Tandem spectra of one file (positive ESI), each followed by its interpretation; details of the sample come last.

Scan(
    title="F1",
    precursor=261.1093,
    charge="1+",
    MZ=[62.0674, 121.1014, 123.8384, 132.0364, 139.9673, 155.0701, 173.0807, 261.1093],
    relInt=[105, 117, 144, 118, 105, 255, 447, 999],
    ann=["", "C9H13+", "", "", "", "C8H11O3+", "C8H13O4+", "C13H18NaO4+ (precursor)"]
)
Ion C13H18NaO4+, likely [M+Na]+ of C13H18O4; structure open. Another ion of the same compound would help confirm this. It comes off at 25.0 min. Collision energy 30.

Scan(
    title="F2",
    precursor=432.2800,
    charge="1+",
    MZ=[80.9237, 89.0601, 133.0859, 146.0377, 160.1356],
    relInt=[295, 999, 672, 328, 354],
    ann=["", "C4H9O2+", "C6H13O3+", "", ""]
)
The ion is C18H42NO10+. It comes off at 25.1 min. Collision energy 30.

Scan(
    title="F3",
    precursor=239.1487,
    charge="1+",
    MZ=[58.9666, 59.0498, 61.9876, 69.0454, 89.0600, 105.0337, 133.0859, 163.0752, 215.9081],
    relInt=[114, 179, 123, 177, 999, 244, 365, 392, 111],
    ann=["", "C3H7O+", "", "", "C4H9O2+", "C7H5O+", "C6H13O3+", "", ""]
)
Ion C10H23O6+, likely [M+H]+ of C10H22O6; structure open. Likely class: Organooxygen compounds. It comes off at 25.2 min. Collision energy 30.
Candidates for C10H22O6 [M+H]+, with the chance of each: pentaethylene glycol, OCCOCCOCCOCCOCCO, p=30%; something else, p=70%

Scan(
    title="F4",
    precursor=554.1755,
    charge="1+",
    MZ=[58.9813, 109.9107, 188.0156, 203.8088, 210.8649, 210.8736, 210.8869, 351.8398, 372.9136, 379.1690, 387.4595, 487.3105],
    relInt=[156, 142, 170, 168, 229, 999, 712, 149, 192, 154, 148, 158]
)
No annotation. It comes off at 25.2 min. Collision energy 30.

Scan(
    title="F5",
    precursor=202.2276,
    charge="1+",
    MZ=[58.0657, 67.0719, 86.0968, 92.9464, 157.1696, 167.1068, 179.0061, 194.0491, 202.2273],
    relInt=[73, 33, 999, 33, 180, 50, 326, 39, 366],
    ann=["C3H8N+", "", "C5H12N+", "", "C9H21N2+", "", "", "", "C11H28N3+ (precursor)"]
)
Ion C11H28N3+, likely [M+H]+ of C11H27N3; structure open. It comes off at 25.2 min. Collision energy 30.
Candidates for C11H27N3 [M+H]+, with the chance of each: 2,6,10-Trimethyl-2,6,10-triazaundecane, CN(C)CCCN(C)CCCN(C)C, p=50%; something else, p=50%

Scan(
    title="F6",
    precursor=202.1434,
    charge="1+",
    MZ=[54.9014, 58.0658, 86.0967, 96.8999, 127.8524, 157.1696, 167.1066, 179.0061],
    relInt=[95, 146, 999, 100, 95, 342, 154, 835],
    ann=["", "C3H8N+", "C5H12N+", "", "", "", "C10H15O2+", ""]
)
The ion is C10H20NO3+. It comes off at 25.3 min. Collision energy 30.

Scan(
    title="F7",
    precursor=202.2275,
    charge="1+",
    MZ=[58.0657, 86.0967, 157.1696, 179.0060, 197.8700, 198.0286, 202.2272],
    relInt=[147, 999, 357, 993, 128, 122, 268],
    ann=["C3H8N+", "C5H12N+", "C9H21N2+", "", "", "", "C11H28N3+ (precursor)"]
)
Ion C11H28N3+, likely [M+H]+ of C11H27N3; structure open. It comes off at 25.4 min. Collision energy 30.
Candidates for C11H27N3 [M+H]+, with the chance of each: 2,6,10-Trimethyl-2,6,10-triazaundecane, CN(C)CCCN(C)CCCN(C)C, p=50%; something else, p=50%

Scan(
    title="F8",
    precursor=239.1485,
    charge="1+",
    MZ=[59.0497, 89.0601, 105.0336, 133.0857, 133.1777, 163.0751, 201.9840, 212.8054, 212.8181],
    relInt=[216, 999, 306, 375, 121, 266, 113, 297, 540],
    ann=["C3H7O+", "C4H9O2+", "C7H5O+", "C6H13O3+", "", "", "", "", ""]
)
Ion C10H23O6+, likely [M+H]+ of C10H22O6; structure open. It comes off at 25.7 min. Collision energy 30.
Candidates for C10H22O6 [M+H]+, with the chance of each: pentaethylene glycol, OCCOCCOCCOCCOCCO, p=30%; something else, p=70%

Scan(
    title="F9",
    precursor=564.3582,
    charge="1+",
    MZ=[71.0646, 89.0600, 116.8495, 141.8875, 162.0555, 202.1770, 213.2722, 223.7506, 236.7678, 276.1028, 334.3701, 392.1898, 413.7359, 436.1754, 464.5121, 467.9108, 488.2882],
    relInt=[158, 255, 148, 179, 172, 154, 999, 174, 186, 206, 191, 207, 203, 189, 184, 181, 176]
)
Unassigned. It comes off at 25.8 min. Collision energy 30.

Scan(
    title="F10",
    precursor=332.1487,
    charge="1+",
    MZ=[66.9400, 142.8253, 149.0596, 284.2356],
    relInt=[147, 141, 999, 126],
    ann=["", "", "C9H9O2+", ""]
)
The ion is C18H22NO5+. It comes off at 25.9 min. Collision energy 30.

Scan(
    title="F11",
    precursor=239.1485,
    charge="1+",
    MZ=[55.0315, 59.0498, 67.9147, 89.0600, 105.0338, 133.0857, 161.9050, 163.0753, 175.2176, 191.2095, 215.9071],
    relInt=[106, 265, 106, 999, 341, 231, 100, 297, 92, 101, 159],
    ann=["", "C3H7O+", "", "C4H9O2+", "C7H5O+", "C6H13O3+", "", "", "", "", ""]
)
Ion C10H23O6+, likely [M+H]+ of C10H22O6; structure open. It comes off at 26.0 min. Collision energy 30.
Candidates for C10H22O6 [M+H]+, with the chance of each: pentaethylene glycol, OCCOCCOCCOCCOCCO, p=30%; something else, p=70%

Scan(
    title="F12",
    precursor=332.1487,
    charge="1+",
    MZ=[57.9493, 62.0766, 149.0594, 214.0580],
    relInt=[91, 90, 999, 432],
    ann=["", "", "C9H9O2+", ""]
)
The ion is C18H22NO5+. It comes off at 26.1 min. Collision energy 30.

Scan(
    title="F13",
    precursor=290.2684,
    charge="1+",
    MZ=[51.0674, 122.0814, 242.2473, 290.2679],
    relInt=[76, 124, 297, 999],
    ann=["", "C4H12NO3+", "C15H32NO+", "C16H36NO3+ (precursor)"]
)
The ion is C16H36NO3+. It comes off at 26.2 min. Collision energy 30.

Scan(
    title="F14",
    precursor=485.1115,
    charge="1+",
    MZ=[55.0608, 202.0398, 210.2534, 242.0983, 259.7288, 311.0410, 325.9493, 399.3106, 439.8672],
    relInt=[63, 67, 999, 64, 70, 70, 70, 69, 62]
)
Unknown. It comes off at 26.3 min. Collision energy 30.

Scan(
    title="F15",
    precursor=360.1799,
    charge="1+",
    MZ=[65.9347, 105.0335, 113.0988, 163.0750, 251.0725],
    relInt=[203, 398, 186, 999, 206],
    ann=["", "C7H5O+", "", "C10H11O2+", ""]
)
The ion is C20H26NO5+. It comes off at 26.3 min. Collision energy 30.
Candidates for C20H22O5 [M+NH4]+, with the chance of each: Di(propylene glycol) dibenzoate, CC(COCC(C)OC(=O)c1ccccc1)OC(=O)c1ccccc1, p=36%; 2-(2-benzoyloxypropoxy)propyl benzoate, CC(COC(=O)c1ccccc1)OCC(C)OC(=O)c1ccccc1, p=7%; 3-(2-benzoyloxypropoxy)propyl benzoate, CC(COCCCOC(=O)c1ccccc1)OC(=O)c1ccccc1, p=7%; something else, p=50%

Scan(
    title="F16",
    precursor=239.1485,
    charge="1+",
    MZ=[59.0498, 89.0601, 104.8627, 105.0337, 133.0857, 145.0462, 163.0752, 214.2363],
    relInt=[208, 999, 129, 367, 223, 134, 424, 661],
    ann=["C3H7O+", "C4H9O2+", "", "C7H5O+", "C6H13O3+", "", "", ""]
)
Ion C10H23O6+, likely [M+H]+ of C10H22O6; structure open. It comes off at 26.4 min. Collision energy 30.
Candidates for C10H22O6 [M+H]+, with the chance of each: pentaethylene glycol, OCCOCCOCCOCCOCCO, p=30%; something else, p=70%

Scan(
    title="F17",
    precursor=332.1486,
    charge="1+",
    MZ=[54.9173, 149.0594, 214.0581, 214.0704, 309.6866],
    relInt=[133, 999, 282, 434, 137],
    ann=["", "C9H9O2+", "", "C9H12NO5+", ""]
)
The ion is C18H22NO5+. It comes off at 26.5 min. Collision energy 30.

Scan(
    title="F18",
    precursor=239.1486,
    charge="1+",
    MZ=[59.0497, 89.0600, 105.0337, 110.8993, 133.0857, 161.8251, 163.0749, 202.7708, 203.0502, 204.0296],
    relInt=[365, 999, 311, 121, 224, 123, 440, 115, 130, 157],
    ann=["C3H7O+", "C4H9O2+", "C7H5O+", "", "C6H13O3+", "", "", "", "", ""]
)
Ion C10H23O6+, likely [M+H]+ of C10H22O6; structure open. It comes off at 26.5 min. Collision energy 30.
Candidates for C10H22O6 [M+H]+, with the chance of each: pentaethylene glycol, OCCOCCOCCOCCOCCO, p=30%; something else, p=70%

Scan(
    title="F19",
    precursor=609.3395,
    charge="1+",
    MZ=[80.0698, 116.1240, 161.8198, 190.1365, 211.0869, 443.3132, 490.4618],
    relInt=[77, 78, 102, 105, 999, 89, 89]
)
No confident match or formula. It comes off at 26.5 min. Collision energy 30.

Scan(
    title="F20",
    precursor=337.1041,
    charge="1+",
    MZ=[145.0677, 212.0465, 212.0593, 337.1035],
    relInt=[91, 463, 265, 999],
    ann=["", "C13H8O3+•", "", "C18H18NaO5+ (precursor)"]
)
The ion is C18H18NaO5+. Another ion of the same compound would help confirm this. It comes off at 26.6 min. Collision energy 30.

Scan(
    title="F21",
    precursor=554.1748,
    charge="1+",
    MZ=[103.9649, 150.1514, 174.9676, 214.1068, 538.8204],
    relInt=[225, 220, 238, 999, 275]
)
Unknown. It comes off at 26.6 min. Collision energy 30.

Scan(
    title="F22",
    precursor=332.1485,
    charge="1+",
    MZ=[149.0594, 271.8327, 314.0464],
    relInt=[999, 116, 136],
    ann=["C9H9O2+", "", ""]
)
The ion is C18H22NO5+. It comes off at 26.6 min. Collision energy 30.

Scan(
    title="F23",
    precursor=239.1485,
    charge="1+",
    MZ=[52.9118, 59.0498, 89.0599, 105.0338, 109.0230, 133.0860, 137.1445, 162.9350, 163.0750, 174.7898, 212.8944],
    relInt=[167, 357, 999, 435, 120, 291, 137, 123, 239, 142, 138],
    ann=["", "C3H7O+", "C4H9O2+", "C7H5O+", "", "C6H13O3+", "", "", "", "", ""]
)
Ion C10H23O6+, likely [M+H]+ of C10H22O6; structure open. It comes off at 26.7 min. Collision energy 30.
Candidates for C10H22O6 [M+H]+, with the chance of each: pentaethylene glycol, OCCOCCOCCOCCOCCO, p=30%; something else, p=70%

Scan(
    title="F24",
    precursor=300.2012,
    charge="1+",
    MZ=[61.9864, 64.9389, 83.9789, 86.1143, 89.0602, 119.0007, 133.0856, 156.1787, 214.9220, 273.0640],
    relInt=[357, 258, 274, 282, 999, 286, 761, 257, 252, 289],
    ann=["", "", "", "", "C4H9O2+", "", "C6H13O3+", "", "", ""]
)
The ion is C12H30NO7+. Another ion of the same compound would help confirm this. It comes off at 26.8 min. Collision energy 30.

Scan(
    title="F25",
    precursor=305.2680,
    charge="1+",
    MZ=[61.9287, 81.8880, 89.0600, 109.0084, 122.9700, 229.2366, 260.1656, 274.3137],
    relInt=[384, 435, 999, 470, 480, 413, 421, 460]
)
Unassigned. It comes off at 26.9 min. Collision energy 30.

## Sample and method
Acquired on: Thermo Q Exactive HF-X Orbitrap
Run type: pooled QC
Method: reversed phase C30, polarity switching
Sample metadata: material: Blood (plasma); sec fraction: QC Pool; chromatography: Reversed phase; Thermo Accucore C30 (150 x 2.1 mm, 2.6 µm); sample source: Plasma VLDL Fraction
Study: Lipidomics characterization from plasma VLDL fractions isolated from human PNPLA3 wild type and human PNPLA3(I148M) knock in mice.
